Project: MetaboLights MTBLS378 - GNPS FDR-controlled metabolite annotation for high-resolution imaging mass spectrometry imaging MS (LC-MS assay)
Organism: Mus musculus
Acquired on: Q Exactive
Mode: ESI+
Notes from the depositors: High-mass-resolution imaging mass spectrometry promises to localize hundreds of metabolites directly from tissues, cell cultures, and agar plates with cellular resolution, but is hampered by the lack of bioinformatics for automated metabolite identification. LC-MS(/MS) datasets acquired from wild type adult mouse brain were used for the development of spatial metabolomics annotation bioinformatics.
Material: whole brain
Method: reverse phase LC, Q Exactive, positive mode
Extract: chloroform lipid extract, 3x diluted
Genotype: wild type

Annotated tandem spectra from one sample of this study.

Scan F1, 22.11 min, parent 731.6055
strong (>30%): 184.0734 731.6030 [precursor]
medium (5-30%): 86.0970 [C5H12N+]
weak (<5%): 125.0004 [C2H6O4P+]
Lipid: SM 36:1;O2 (C41H83N2O6P, [M+H]+). Sum composition; the individual chains are not resolved.

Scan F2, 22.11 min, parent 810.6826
strong (>30%): 184.0734 264.2686 [C18H34N+]
medium (5-30%): 86.0970 124.9999 252.2672 262.2529 [C18H32N+] 282.2796 [C18H36NO+] 364.3581 [C24H46NO+] 392.3881 630.6165 792.6699
weak (<5%): 95.0859 [C7H11+]
[M+H]+ of HexCer 18:1;O2/24:1, C48H91NO8 (rule-based lipid annotation).

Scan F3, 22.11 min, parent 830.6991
strong (>30%): 184.0734 830.6962 [precursor]
medium (5-30%): 86.0970 [C5H12N+] 124.9999 [C2H6O4P+]
weak (<5%): 668.6531
ether phosphatidylcholine; PC O-40:1; C48H96NO7P; [M+H]+.

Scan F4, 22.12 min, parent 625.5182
strong (>30%): 625.5190 [precursor]
medium (5-30%): 55.0552 [C4H7+] 67.0551 [C5H7+] 69.0707 [C5H9+] 79.0550 [C6H7+] 81.0705 [C6H9+] 83.0861 [C6H11+] 91.0547 [C7H7+] 93.0703 [C7H9+] 95.0861 [C7H11+] 97.1018 [C7H13+] 105.0702 [C8H9+] 107.0860 [C8H11+] 109.1016 [C8H13+] 119.0859 [C9H11+] 121.1013 [C9H13+] 339.2896 [C21H39O3+]
weak (<5%): 133.1011 [C10H13+]
Likely formula C41H70O5 ([M+H-H2O]+, ion C41H69O4+). Likely class: Glycerolipids.

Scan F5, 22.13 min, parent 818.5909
strong (>30%): 184.0734 633.5814
medium (5-30%): 57.0708 [C4H9+] 67.0550 [C5H7+] 69.0707 [C5H9+] 71.0863 [C5H11+] 81.0705 [C6H9+] 83.0863 [C6H11+] 85.1018 [C6H13+] 86.0972 95.0861 [C7H11+] 97.1018 [C7H13+] 109.1015 [C8H13+] 123.1173 [C9H15+] 125.0002 135.1174 [C10H15+] 185.0775 547.4705
PS 38:1, C44H84NO10P, [M+H]+; phosphatidylserine by its class-specific fragments.

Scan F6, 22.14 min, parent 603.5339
strong (>30%): 603.5335 [precursor]
medium (5-30%): 55.0551 [C4H7+] 67.0550 [C5H7+] 69.0707 [C5H9+] 81.0705 [C6H9+] 83.0862 [C6H11+] 93.0704 [C7H9+] 95.0861 [C7H11+] 97.1017 [C7H13+] 109.1015 [C8H13+] 121.1014 [C9H13+] 135.1169 [C10H15+]
weak (<5%): 57.0708 [C4H9+] 79.0549 [C6H7+] 107.0860 [C8H11+] 111.1172 [C8H15+] 123.1170 [C9H15+] 197.0808 [C10H13O4+]
Likely formula C39H72O5 ([M+H-H2O]+, ion C39H71O4+). Likely class: Glycerolipids.

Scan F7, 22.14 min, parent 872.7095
strong (>30%): 184.0734 872.7121 [precursor]
medium (5-30%): 86.0970 [C5H12N+] 125.0000 [C2H6O4P+]
Lipid: PC 42:1 (C50H98NO8P, [M+H]+).

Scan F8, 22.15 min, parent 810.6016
strong (>30%): 184.0734 264.2687 [C18H34N+] 810.5919
medium (5-30%): 70.9595 86.0971 [C5H12N+] 125.0001 [C2H6O4P+] 364.3590 [C24H46NO+] 392.3888 [C26H50NO+] 792.6721
weak (<5%): 630.6143
phosphatidylcholine; PC 38:4; C46H84NO8P; [M+H]+.

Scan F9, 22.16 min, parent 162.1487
strong (>30%): 144.1383 [C8H18NO+ (loss of H2O)] 162.1489 [precursor]
medium (5-30%): 58.0661 [C3H8N+] 76.0761 [C3H10NO+ (loss of C5H10O)] 86.0970 [C5H12N+ (loss of C3H8O2)] 102.0917 [C5H12NO+ (loss of C3H8O)] 126.1282 [C8H16N+ (loss of 2 H2O)] 127.1122 [C8H15O+ (loss of H2O + NH3)]
Composition C8H20NO2+; not identified further.

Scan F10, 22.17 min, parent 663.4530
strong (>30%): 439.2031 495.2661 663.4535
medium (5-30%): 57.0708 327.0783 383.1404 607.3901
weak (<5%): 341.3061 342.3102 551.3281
No confident match or formula.

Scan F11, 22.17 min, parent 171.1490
strong (>30%): 58.0661 [C3H8N+] 171.1503 [precursor]
medium (5-30%): 72.0451 [C3H6NO+ (loss of C6H13N)] 83.0862 [C6H11+ (loss of C3H8N2O)] 89.0716 [C3H9N2O+ (loss of C6H10)] 107.0863 [C8H11+ (loss of CH8N2O)] 111.0922 [C6H11N2+ (loss of C3H8O)] 113.1078 [C6H13N2+ (loss of C3H6O)] 129.1027 [C6H13N2O+ (loss of C3H6)]
weak (<5%): 73.9822 95.0863 [C7H11+ (loss of C2H8N2O)] 125.0962 [C8H13O+ (loss of CH6N2)] 153.0911 154.1346
Composition C9H19N2O+; not identified further.
Chance of each structure for C9H18N2O [M+H]+: 3-Cyclohexyl-1,1-dimethylurea, CN(C)C(=O)NC1CCCCC1, p=0.11; something else, p=0.89

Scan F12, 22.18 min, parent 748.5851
strong (>30%): 184.0733 282.2790 283.2823 369.3365 [C23H45O3+] 370.3395
medium (5-30%): 57.0708 [C4H9+] 71.0864 [C5H11+] 81.0706 [C6H9+] 86.0971 [C5H12N+] 95.0863 [C7H11+] 185.0774 296.2957 [C19H38NO+] 297.2982 325.3299 634.5908 [C37H81NO4P+]
weak (<5%): 227.2568 324.3259 723.7942
phosphatidylcholine; PC 33:0; C41H82NO8P; [M+H]+.

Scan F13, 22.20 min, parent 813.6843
strong (>30%): 184.0734
medium (5-30%): 86.0971 [C5H12N+] 125.0000 [C2H6O4P+] 628.5372 813.6859 [precursor]
Level 3: SM 42:2;O2 | C47H93N2O6P | [M+H]+.

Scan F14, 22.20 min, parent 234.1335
strong (>30%): 173.0811 [C8H13O4+ (loss of C2H7NO)] 217.1071 [C10H17O5+ (loss of NH3)]
medium (5-30%): 111.0444 [C6H7O2+] 155.0703 [C8H11O3+ (loss of C2H9NO2)]
weak (<5%): 199.0970 [C10H15O4+ (loss of H2O + NH3)]
Composition C10H20NO5+; not identified further.

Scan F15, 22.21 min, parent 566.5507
strong (>30%): 264.2687 [C18H34N+] 548.5405 [C36H70NO2+ (loss of H2O)]
medium (5-30%): 70.9333 252.2676 282.2795 [C18H36NO+]
weak (<5%): 566.5480 [precursor]
ceramide; Cer 18:1;O2/18:0; C36H71NO3; [M+H]+.

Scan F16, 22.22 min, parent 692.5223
strong (>30%): 577.5194
medium (5-30%): 57.0708 [C4H9+] 67.0552 [C5H7+] 69.0707 [C5H9+] 71.0864 [C5H11+] 81.0705 [C6H9+] 83.0863 [C6H11+] 85.1020 [C6H13+] 95.0861 [C7H11+] 97.1019 [C7H13+] 109.1015 [C8H13+] 184.0736 282.2807 [C18H36NO+] 313.2744 [C19H37O3+]
Composition C37H75NO8P+; not identified further. Likely class: Glycerophospholipids.

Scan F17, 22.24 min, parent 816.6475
strong (>30%): 184.0735
medium (5-30%): 86.0971 [C5H12N+] 125.0000 [C2H6O4P+] 631.5656 816.6516 [precursor]
phosphatidylcholine; PC 38:1; C46H90NO8P; [M+H]+.

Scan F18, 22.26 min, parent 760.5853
strong (>30%): 184.0735 760.5853 [precursor]
medium (5-30%): 86.0970 [C5H12N+] 125.0000 [C2H6O4P+]
Lipid: PC 34:1 (C42H82NO8P, [M+H]+).

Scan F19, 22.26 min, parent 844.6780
strong (>30%): 184.0734
medium (5-30%): 67.0551 [C5H7+] 81.0706 [C6H9+] 86.0970 [C5H12N+] 95.0861 [C7H11+] 109.1016 [C8H13+] 125.0000 [C2H6O4P+] 659.5974 [C43H79O4+]
weak (<5%): 69.0707 [C5H9+] 83.0863 [C6H11+] 547.4704
Fragments are those of a phosphatidylcholine. Mass fits PC 40:1, C48H94NO8P, as [M+H]+.

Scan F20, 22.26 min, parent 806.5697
strong (>30%): 184.0735 806.5594
medium (5-30%): 86.0971 [C5H12N+] 125.0001 [C2H6O4P+] 262.2528
weak (<5%): 264.2690 [C18H34N+]
[M+H]+ of PC 38:6, C46H80NO8P (rule-based lipid annotation).

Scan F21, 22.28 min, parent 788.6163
strong (>30%): 184.0735 788.6179 [precursor]
medium (5-30%): 86.0971 [C5H12N+] 125.0000 [C2H6O4P+]
weak (<5%): 603.5347 [C39H71O4+]
Level 3: PC 36:1 | C44H86NO8P | [M+H]+.

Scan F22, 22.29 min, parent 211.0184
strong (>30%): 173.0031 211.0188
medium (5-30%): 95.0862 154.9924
No confident match or formula.

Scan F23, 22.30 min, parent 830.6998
strong (>30%): 184.0734 830.6958 [precursor]
medium (5-30%): 86.0970 [C5H12N+]
weak (<5%): 125.0005 [C2H6O4P+]
ether phosphatidylcholine; PC O-40:1; C48H96NO7P; [M+H]+. Only the total of carbons and double bonds is known.

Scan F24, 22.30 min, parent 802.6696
strong (>30%): 184.0735 802.6703 [precursor]
medium (5-30%): 86.0970 [C5H12N+] 125.0005 [C2H6O4P+] 262.2529 [C18H32N+] 264.2706 [C18H34N+] 518.4934 [C34H64NO2+] 546.5254 [C36H68NO2+]
weak (<5%): 60.0819 [C3H10N+] 282.2799 [C18H36NO+] 687.6297 [C45H83O4+]
[M+H]+ of PC O-38:1, C46H92NO7P (rule-based lipid annotation).

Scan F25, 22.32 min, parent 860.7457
strong (>30%): 184.0735 860.7460 [precursor]
medium (5-30%): 86.0970 [C5H12N+] 125.0002 [C2H6O4P+]
ether phosphatidylcholine; PC O-42:0; C50H102NO7P; [M+H]+.

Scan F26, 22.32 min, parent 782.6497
strong (>30%): 184.0734 264.2685 [C18H34N+] 265.2720
medium (5-30%): 81.0705 [C6H9+] 86.0971 95.0863 [C7H11+] 252.2689 [C17H34N+] 266.2770
weak (<5%): 57.0706 [C4H9+] 109.1017 [C8H13+] 253.2715 390.2758 395.3529 [C25H47O3+] 723.8448
Lipid: HexCer 18:1;O2/22:1 (C46H87NO8, [M+H]+).

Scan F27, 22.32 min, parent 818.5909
strong (>30%): 184.0734 633.5817 [C41H77O4+]
medium (5-30%): 57.0708 [C4H9+] 67.0550 [C5H7+] 69.0707 [C5H9+] 71.0863 [C5H11+] 81.0706 [C6H9+] 83.0862 [C6H11+] 85.1018 [C6H13+] 86.0971 95.0861 [C7H11+] 97.1017 [C7H13+] 109.1016 [C8H13+] 121.1013 [C9H13+] 185.0774 547.4703
weak (<5%): 111.1174 [C8H15+] 135.1173 [C10H15+]
PS 38:1, C44H84NO10P, [M+H]+; phosphatidylserine by its class-specific fragments.

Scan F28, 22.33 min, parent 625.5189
strong (>30%): 625.5190 [precursor]
medium (5-30%): 67.0551 [C5H7+] 69.0707 [C5H9+] 79.0550 [C6H7+] 81.0705 [C6H9+] 83.0862 [C6H11+] 91.0547 [C7H7+] 93.0704 [C7H9+] 95.0861 [C7H11+] 97.1020 [C7H13+] 105.0703 [C8H9+] 109.1018 [C8H13+] 119.0860 [C9H11+] 121.1019 [C9H13+] 133.1013 [C10H13+] 339.2901 [C21H39O3+]
weak (<5%): 55.0552 [C4H7+] 57.0708 [C4H9+]
Likely formula C41H70O5 ([M+H-H2O]+, ion C41H69O4+). Likely class: Glycerolipids.

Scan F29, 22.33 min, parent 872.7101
strong (>30%): 184.0734 872.7119 [precursor]
medium (5-30%): 86.0970 [C5H12N+] 125.0000 [C2H6O4P+]
[M+H]+ of PC 42:1, C50H98NO8P (rule-based lipid annotation).
